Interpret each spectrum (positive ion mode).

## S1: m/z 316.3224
41.038 23 C3H5+
42.033 12 C2H4N+
43.054 100 C3H7+
44.049 28 C2H6N+
45.033 9 C2H5O+
57.070 85 C4H9+
70.065 73 C4H8N+
71.085 14 C5H11+
88.075 51 C4H10NO+
106.086 14 C4H12NO2+
ID: Ion C19H42NO2+, likely [M+H]+ of C19H41NO2; structure open. Likely class: Organonitrogen compounds. tR 105 s.
Structure candidates for C19H41NO2 [M+H]+, most likely first: 44% 2-[2-hydroxyethyl(pentadecyl)amino]ethanol, CCCCCCCCCCCCCCCN(CCO)CCO; 4% 2-[2-hydroxyethyl(13-methyltetradecyl)amino]ethanol, CC(C)CCCCCCCCCCCCN(CCO)CCO; 52% not listed

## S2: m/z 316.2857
57.070 5 C4H9+
60.044 100 C2H6NO+
74.060 9 C3H8NO+
88.076 6 C4H10NO+
95.085 5 C7H11+
134.081 6 C5H12NO3+
256.264 8 C16H34NO+
280.263 11 C18H34NO+
298.274 7 C18H36NO2+
316.285 17 precursor
ID: Ion C18H38NO3+, likely [M+H]+ of C18H37NO3; structure open. tR 98 s.

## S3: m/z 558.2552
143.086 60 C11H11+
183.117 56 C14H15+
195.117 40 C15H15+
197.133 100 C15H17+
199.148 93 C15H19+
209.132 60 C16H17+
211.148 29 C16H19+
225.127 95 C16H17O+
257.154 44 C17H21O2+
285.146 28
ID: Ion C26H40NO12+, likely [M+NH4]+ of C26H36O12; structure open. tR 87 s.

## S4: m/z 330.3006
41.038 14 C3H5+
42.034 10 C2H4N+
43.017 55 C2H3O+
43.054 53 C3H7+
44.049 25 C2H6N+
57.070 34 C4H9+
70.065 17 C4H8N+
87.044 100 C4H7O2+
88.076 50 C4H10NO+
102.092 8 C5H12NO+
ID: Ion C19H40NO3+, likely [M+H]+ of C19H39NO3; structure open. tR 102 s.
Structure candidates for C19H39NO3 [M+H]+, most likely first: 11% CCCCCCCCCCCCCN(CCO)CCOC(C)=O (in silico); 89% not listed

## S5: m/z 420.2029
197.133 25 C15H17+
209.133 33 C16H17+
237.128 56 C17H17O+
255.138 45 C17H19O2+
265.122 50
283.133 100 C18H19O3+
297.149 35 C19H21O3+
311.128 46 C19H19O4+
315.159 26 C19H23O4+
343.154 50 C20H23O5+
ID: Ion C22H30NO7+, likely [M+NH4]+ of C22H26O7; structure open. tR 137 s.
Structure candidates for C22H26O7 [M+NH4]+, most likely first: 8% C=C1CC23CC1CCC2C12OC(=O)C(C)(C4OC4C1OC(C)=O)C2C3C(=O)OC; 7% C=CC1(C)CCC2C(C)(COC(C)=O)C3C=C4C=C(OC)OC(=O)C1C42OC3=O; 85% not listed

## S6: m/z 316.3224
41.038 40 C3H5+
43.054 69 C3H7+
44.049 25 C2H6N+
45.033 16 C2H5O+
57.069 100 C4H9+
60.045 14 C2H6NO+
70.065 54 C4H8N+
71.085 31 C5H11+
88.075 42 C4H10NO+
106.086 28 C4H12NO2+
ID: Ion C19H42NO2+, likely [M+H]+ of C19H41NO2; structure open. Likely class: Organonitrogen compounds. tR 119 s.
Structure candidates for C19H41NO2 [M+H]+, most likely first: 44% 2-[2-hydroxyethyl(pentadecyl)amino]ethanol, CCCCCCCCCCCCCCCN(CCO)CCO; 4% 2-[2-hydroxyethyl(13-methyltetradecyl)amino]ethanol, CC(C)CCCCCCCCCCCCN(CCO)CCO; 52% not listed

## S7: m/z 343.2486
57.069 90 C4H9+
69.069 92 C5H9+
81.069 100 C6H9+
83.085 92 C6H11+
95.085 82 C7H11+
109.101 81 C8H13+
135.116 89 C10H15+
149.132 82 C11H17+
205.195 79
269.211 80 C16H29O3+
ID: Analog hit: MG 16:1 | [M+H-H2O]+ | delta +31.9898 | +O2. Ion formula C19H35O5+. Probably two more oxygens; the site is not known. The scaffold is a hypothesis. tR 124 s.

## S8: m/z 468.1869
85.029 33 C4H5O2+
103.039 32 C4H7O3+
127.039 46 C6H7O3+
144.081 40 C10H10N+
162.091 24 C10H12NO+
186.091 51 C12H12NO+
204.102 100 C12H14NO2+
252.101 22 C16H14NO2+
270.113 26 C16H16NO3+
432.165 34 C22H26NO8+
ID: Ion formula C22H30NO10+; adduct and structure open. tR 90 s.

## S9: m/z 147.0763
41.038 3
56.051 3
84.045 100 C4H6NO+
84.090 3
101.070 4 C4H9N2O+
106.004 13
130.050 70 C5H8NO3+
130.108 2
147.076 12 precursor
ID: Ion C5H11N2O3+, likely [M+H]+ of C5H10N2O3; structure open. tR 73 s.
Structure candidates for C5H10N2O3 [M+H]+, most likely first: 13% Glutamine, NC(=O)CCC(N)C(=O)O; 3% [(1R)-1,4-diamino-4-oxobutyl] formate, NC(=O)CCC(N)OC=O; 84% not listed

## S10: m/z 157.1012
56.964 12
89.038 38 C7H5+
91.055 12 C7H7+
115.055 59 C9H7+
115.096 3
126.044 6
128.062 7
141.070 100 C11H9+
141.115 4
142.075 3
ID: Ion formula C12H13+; adduct and structure open. tR 91 s.

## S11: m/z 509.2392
55.054 24
83.049 100 C5H7O+
145.101 35 C11H13+
171.080 24 C12H11O+
173.096 73 C12H13O+
215.107 36 C14H15O2+
233.117 21 C14H17O3+
243.101 25 C15H15O3+
261.112 26 C15H17O4+
279.122 22 C15H19O5+
ID: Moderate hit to Nortrilobolide, CC=C(C)C(=O)OC1CC2C(=C1C)C1OC(=O)C(C)(O)C1(O)C(OC(=O)CCC)CC2(C)OC(C)=O; C26H36O10 as [M+H]+. The formula is firmer than the structure. (Carboxylic acids and derivatives). tR 157 s.

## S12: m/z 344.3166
43.054 7 C3H7+
57.069 7 C4H9+
71.085 7 C5H11+
74.060 22 C3H8NO+
88.076 38 C4H10NO+
106.087 5 C4H12NO2+
134.081 15 C5H12NO3+
284.294 97 C18H38NO+
285.296 7
344.316 100 precursor
ID: Ion C20H42NO3+, likely [M+H]+ of C20H41NO3; structure open. tR 112 s.

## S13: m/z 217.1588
43.018 38 C2H3O+
57.069 43 C4H9+
79.053 26 C6H7+
82.981 27
128.064 30
129.069 58 C10H9+
142.077 28 C11H10+•
143.085 100 C11H11+
157.101 62 C12H13+
199.147 35 C15H19+
ID: Ion formula C15H21O+; adduct and structure open. tR 81 s.

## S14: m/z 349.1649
43.017 11 C2H3O+
144.093 14 C11H12+•
145.100 25 C11H13+
155.085 44 C12H11+
171.079 10 C12H11O+
172.087 21 C12H12O+•
173.096 33 C12H13O+
201.091 100 C13H13O2+
215.106 11 C14H15O2+
243.101 7 C15H15O3+
ID: Best ion formula, uncertain: C19H25O6+. tR 157 s.

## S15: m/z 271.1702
141.070 17 C11H9+
153.070 19 C12H9+
156.093 18 C12H12+•
166.078 20 C13H10+•
167.085 34 C13H11+
169.102 16 C13H13+
181.101 100 C14H13+
183.116 18 C14H15+
196.124 32 C15H16+•
211.148 18 C16H19+
ID: Best ion formula, uncertain: C18H23O2+. tR 116 s.

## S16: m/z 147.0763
41.038 15 C3H5+
43.018 3
55.054 2
56.049 17 C3H6N+
64.977 4
84.044 100 C4H6NO+
84.079 7
84.091 3
106.003 3
130.049 3
ID: C5H10N2O3, seen as [M+H]+; assigned to Glutamine, NC(=O)CCC(N)C(=O)O. Likely class: Carboxylic acids and derivatives. tR 82 s.
Structure candidates for C5H10N2O3 [M+H]+, most likely first: 93% Glutamine, NC(=O)CCC(N)C(=O)O; 7% not listed

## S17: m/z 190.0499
65.038 2 C5H5+
89.038 100 C7H5+
89.086 4
90.035 2
101.038 5 C8H5+
116.049 83 C8H6N+
116.104 3
126.034 2
144.044 27 C9H6NO+
ID: [M+H]+, C10H7NO3, O=C(O)c1cc(=O)c2ccccc2[nH]1, Kynurenic acid [level 2]. Class: Organoheterocyclic compounds > Quinolines and derivatives. tR 76 s.

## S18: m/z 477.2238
81.070 73 C6H9+
87.055 44 C3H7N2O+
95.086 49 C7H11+
109.100 18 C8H13+
133.061 27 C4H9N2O3+
137.059 21 C8H9O2+
137.132 54 C10H17+
149.023 47 C8H5O3+
181.050 100 C9H9O4+
209.044 36 C10H9O5+
ID: Ion formula C24H33N2O8+; adduct and structure open. Likely class: Carboxylic acids and derivatives. tR 104 s.

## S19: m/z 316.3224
41.038 15 C3H5+
43.053 100 C3H7+
44.049 16 C2H6N+
56.049 19 C3H6N+
57.069 96 C4H9+
60.044 62 C2H6NO+
70.065 25 C4H8N+
71.085 16 C5H11+
74.060 29 C3H8NO+
88.075 83 C4H10NO+
ID: Ion C19H42NO2+, likely [M+H]+ of C19H41NO2; structure open. Likely class: Organonitrogen compounds. tR 101 s.
Structure candidates for C19H41NO2 [M+H]+, most likely first: 44% 2-[2-hydroxyethyl(pentadecyl)amino]ethanol, CCCCCCCCCCCCCCCN(CCO)CCO; 4% 2-[2-hydroxyethyl(13-methyltetradecyl)amino]ethanol, CC(C)CCCCCCCCCCCCN(CCO)CCO; 52% not listed

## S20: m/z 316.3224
41.038 22 C3H5+
42.033 20 C2H4N+
43.054 100 C3H7+
44.049 31 C2H6N+
57.069 54 C4H9+
60.045 17 C2H6NO+
70.064 54 C4H8N+
74.060 14 C3H8NO+
88.076 33 C4H10NO+
106.085 15 C4H12NO2+
ID: Ion C19H42NO2+, likely [M+H]+ of C19H41NO2; structure open. Likely class: Organonitrogen compounds. tR 123 s.
Structure candidates for C19H41NO2 [M+H]+, most likely first: 44% 2-[2-hydroxyethyl(pentadecyl)amino]ethanol, CCCCCCCCCCCCCCCN(CCO)CCO; 4% 2-[2-hydroxyethyl(13-methyltetradecyl)amino]ethanol, CC(C)CCCCCCCCCCCCN(CCO)CCO; 52% not listed

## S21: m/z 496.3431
43.054 24 C3H7+
44.049 15 C2H6N+
57.070 51 C4H9+
70.065 33 C4H8N+
71.084 10
88.075 100 C4H10NO+
102.092 11 C5H12NO+
209.059 97 C14H9O2+
253.086 14 C16H13O3+
270.279 81 C17H36NO+
ID: Best ion formula, uncertain: C31H46NO4+. tR 120 s.

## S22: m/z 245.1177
43.018 32
105.070 14 C8H9+
133.101 27 C10H13+
141.070 35 C11H9+
142.078 100 C11H10+•
156.093 91 C12H12+•
157.101 88 C12H13+
166.077 19 C13H10+•
171.116 22 C13H15+
181.101 39 C14H13+
ID: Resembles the [M+H]+ spectrum of Pterosin A (Cc1cc2c(c(C)c1CCO)C(=O)C(C)(CO)C2, m/z 249.1485); the precursor differs by -H4. Likely C15H16O3, observed as [M+H]+. The scaffold is a hypothesis. tR 165 s.

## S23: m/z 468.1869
85.028 33 C4H5O2+
103.039 34 C4H7O3+
127.039 41 C6H7O3+
144.081 27 C10H10N+
162.091 27 C10H12NO+
186.092 75 C12H12NO+
204.102 100 C12H14NO2+
252.102 30 C16H14NO2+
270.112 26 C16H16NO3+
432.166 60 C22H26NO8+
ID: Ion formula C22H30NO10+; adduct and structure open. tR 89 s.

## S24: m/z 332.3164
43.054 100 C3H7+
44.049 23 C2H6N+
45.033 23 C2H5O+
57.069 48 C4H9+
70.065 35 C4H8N+
88.076 50 C4H10NO+
102.089 11
105.071 10
117.033 11
156.996 15
ID: Ion formula C19H42NO3+; adduct and structure open. Likely class: Organonitrogen compounds. tR 102 s.
Structure candidates, most likely first: 30% tris(2-hydroxyethyl)-tridecylazanium, CCCCCCCCCCCCC[N+](CCO)(CCO)CCO as [M]+; 8% 2-[3-dodecoxypropyl(2-hydroxyethyl)amino]ethanol, CCCCCCCCCCCCOCCCN(CCO)CCO as [M+H]+; 62% not listed

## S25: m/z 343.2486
57.070 71 C4H9+
81.070 100 C6H9+
83.085 84 C6H11+
95.085 79 C7H11+
109.101 74 C8H13+
121.101 62 C9H13+
135.117 76 C10H15+
149.133 80 C11H17+
193.049 67
205.195 70
ID: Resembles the [M+H-H2O]+ spectrum of MG 16:1 (m/z 311.2581); the precursor differs by +O2. That gives C19H35O5+. Suggests two more oxygens. The formula is firmer than the structure. tR 126 s.

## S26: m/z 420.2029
283.133 48 C18H19O3+
285.148 23 C18H21O3+
297.148 25 C19H21O3+
311.127 63 C19H19O4+
315.159 24 C19H23O4+
325.142 23 C20H21O4+
343.154 100 C20H23O5+
371.148 37 C21H23O6+
403.174 23 C22H27O7+
420.202 41 precursor
ID: Ion C22H30NO7+, likely [M+NH4]+ of C22H26O7; structure open. tR 139 s.
Structure candidates for C22H26O7 [M+NH4]+, most likely first: 7% C=C1CC23CC1CCC2C12OC(=O)C(C)(C4OC4C1OC(C)=O)C2C3C(=O)OC; 7% C=CC1(C)CCC2C(C)(COC(C)=O)C3C=C4C=C(OC)OC(=O)C1C42OC3=O; 86% not listed

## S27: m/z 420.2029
209.132 35 C16H17+
211.148 26 C16H19+
237.128 39 C17H17O+
255.138 37 C17H19O2+
265.122 36
283.133 100 C18H19O3+
297.149 29 C19H21O3+
311.128 48 C19H19O4+
315.159 26 C19H23O4+
343.154 44 C20H23O5+
ID: Ion C22H30NO7+, likely [M+NH4]+ of C22H26O7; structure open. tR 139 s.
Structure candidates for C22H26O7 [M+NH4]+, most likely first: 8% C=C1CC23CC1CCC2C12OC(=O)C(C)(C4OC4C1OC(C)=O)C2C3C(=O)OC; 7% C=CC1(C)CCC2C(C)(COC(C)=O)C3C=C4C=C(OC)OC(=O)C1C42OC3=O; 85% not listed

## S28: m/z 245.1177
129.069 35 C10H9+
133.101 38 C10H13+
141.070 37 C11H9+
142.078 100 C11H10+•
156.092 95 C12H12+•
157.100 84 C12H13+
166.077 29 C13H10+•
171.079 27
181.102 52
199.111 30 C14H15O+
ID: Ion formula C15H17O3+; adduct and structure open. tR 175 s.

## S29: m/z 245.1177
133.101 36 C10H13+
156.093 22 C12H12+•
157.101 100 C12H13+
171.080 16 C12H11O+
171.116 57 C13H15+
175.112 19 C12H15O+
181.102 21 C14H13+
217.122 22 C14H17O2+
227.107 28
245.118 39 precursor
ID: Ion formula C15H17O3+; adduct and structure open. tR 175 s.

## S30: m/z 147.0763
84.044 100 C4H6NO+
84.089 2
101.070 7 C4H9N2O+
102.056 3
106.004 12
130.050 83 C5H8NO3+
130.109 3
147.076 9 precursor
ID: C5H10N2O3, seen as [M+H]+; assigned to Glutamine, NC(=O)CCC(N)C(=O)O. Likely class: Carboxylic acids and derivatives. tR 82 s.
Structure candidates for C5H10N2O3 [M+H]+, most likely first: 91% Glutamine, NC(=O)CCC(N)C(=O)O; 9% not listed

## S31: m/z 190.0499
63.023 5 C5H3+
89.038 100 C7H5+
90.036 2
101.039 3 C8H5+
116.049 74 C8H6N+
144.044 22 C9H6NO+
ID: Putatively Kynurenic acid (C10H7NO3, [M+H]+): c12ccccc1[nH]c(C(=O)O)cc2=O. (Quinolines and derivatives). tR 73 s.

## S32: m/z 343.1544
237.127 25 C17H17O+
239.142 19 C17H19O+
265.122 28 C18H17O2+
269.081 16 C16H13O4+
283.133 79 C18H19O3+
297.149 31 C19H21O3+
311.127 64 C19H19O4+
315.160 19
325.142 24 C20H21O4+
343.154 100 precursor
ID: Ion formula C20H23O5+; adduct and structure open. tR 138 s.

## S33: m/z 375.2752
43.054 29 C3H7+
55.054 67 C4H7+
57.070 37 C4H9+
67.054 51 C5H7+
69.069 100 C5H9+
81.070 52 C6H9+
83.086 44 C6H11+
93.070 41 C7H9+
95.085 38 C7H11+
121.101 29 C9H13+
ID: Ion C20H39O6+, likely [M+H]+ of C20H38O6; structure open. tR 175 s.

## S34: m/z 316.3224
41.038 20 C3H5+
42.034 11 C2H4N+
43.054 80 C3H7+
44.049 17 C2H6N+
55.055 6 C4H7+
57.070 100 C4H9+
70.065 73 C4H8N+
71.085 21 C5H11+
88.076 55 C4H10NO+
106.086 21 C4H12NO2+
ID: Ion C19H42NO2+, likely [M+H]+ of C19H41NO2; structure open. Likely class: Organonitrogen compounds. tR 113 s.
Structure candidates for C19H41NO2 [M+H]+, most likely first: 44% 2-[2-hydroxyethyl(pentadecyl)amino]ethanol, CCCCCCCCCCCCCCCN(CCO)CCO; 4% 2-[2-hydroxyethyl(13-methyltetradecyl)amino]ethanol, CC(C)CCCCCCCCCCCCN(CCO)CCO; 52% not listed

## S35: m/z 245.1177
133.100 35 C10H13+
142.078 30 C11H10+•
156.093 61 C12H12+•
157.101 100 C12H13+
171.115 41
175.111 26 C12H15O+
181.101 50 C14H13+
199.112 32 C14H15O+
227.106 39 C15H15O2+
245.116 30 precursor
ID: Ion formula C15H17O3+; adduct and structure open. tR 161 s.

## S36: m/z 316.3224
41.038 14 C3H5+
42.033 10 C2H4N+
43.054 100 C3H7+
44.049 20 C2H6N+
45.033 11 C2H5O+
57.069 69 C4H9+
70.065 70 C4H8N+
71.085 9 C5H11+
88.075 41 C4H10NO+
106.086 19 C4H12NO2+
ID: Ion C19H42NO2+, likely [M+H]+ of C19H41NO2; structure open. Likely class: Organonitrogen compounds. tR 111 s.
Structure candidates for C19H41NO2 [M+H]+, most likely first: 44% 2-[2-hydroxyethyl(pentadecyl)amino]ethanol, CCCCCCCCCCCCCCCN(CCO)CCO; 4% 2-[2-hydroxyethyl(13-methyltetradecyl)amino]ethanol, CC(C)CCCCCCCCCCCCN(CCO)CCO; 52% not listed

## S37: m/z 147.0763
41.038 4
84.044 100 C4H6NO+
84.090 3
101.071 8 C4H9N2O+
102.053 5
106.004 8
130.050 87 C5H8NO3+
130.108 3
131.053 3
147.075 11 precursor
ID: C5H10N2O3, seen as [M+H]+; assigned to Glutamine, NC(=O)CCC(N)C(=O)O. Likely class: Carboxylic acids and derivatives. tR 77 s.
Structure candidates for C5H10N2O3 [M+H]+, most likely first: 91% Glutamine, NC(=O)CCC(N)C(=O)O; 9% not listed

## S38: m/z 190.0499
41.037 4
55.052 4
63.022 8 C5H3+
65.039 5 C5H5+
89.038 100 C7H5+
89.084 2
90.034 9 C6H4N+
116.049 93 C8H6N+
116.104 3
144.044 26 C9H6NO+
ID: Putatively Kynurenic acid (C10H7NO3, [M+H]+): [nH]1c(C(=O)O)cc(=O)c2ccccc12 No standard was run, so an isomer is possible. Compound class: Organoheterocyclic compounds > Quinolines and derivatives. tR 80 s.

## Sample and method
Organism or sample type: Thapsia garganica
Preparation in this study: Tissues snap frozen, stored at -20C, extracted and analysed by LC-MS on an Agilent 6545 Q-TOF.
Dataset: Thapsia Chemical Defense
Accession: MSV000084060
